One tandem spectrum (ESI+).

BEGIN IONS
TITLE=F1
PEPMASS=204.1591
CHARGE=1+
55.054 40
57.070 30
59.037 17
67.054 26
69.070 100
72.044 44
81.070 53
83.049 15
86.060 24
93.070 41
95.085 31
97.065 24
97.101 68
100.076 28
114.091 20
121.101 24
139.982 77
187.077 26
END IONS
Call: Composition C10H22NO3+; not identified further. It comes off at 224 s.
Peak formulas, by exact mass: 55.054 C4H7+; 57.070 C4H9+; 67.054 C5H7+; 69.070 C5H9+; 72.044 C3H6NO+; 81.070 C6H9+; 83.049 C5H7O+; 86.060 C4H8NO+; 93.070 C7H9+; 95.085 C7H11+; 97.065 C6H9O+; 97.101 C7H13+; 100.076 C5H10NO+; 114.091 C6H12NO+ (C4H10O2 lost); 121.101 C9H13+ (CH9NO3 lost)

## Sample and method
Organism or sample type: Alternaria
Instrument: Q Exactive
Run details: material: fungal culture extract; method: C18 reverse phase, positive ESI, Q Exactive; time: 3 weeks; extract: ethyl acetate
Data set: Chemical and Genetic Fungal Diversity
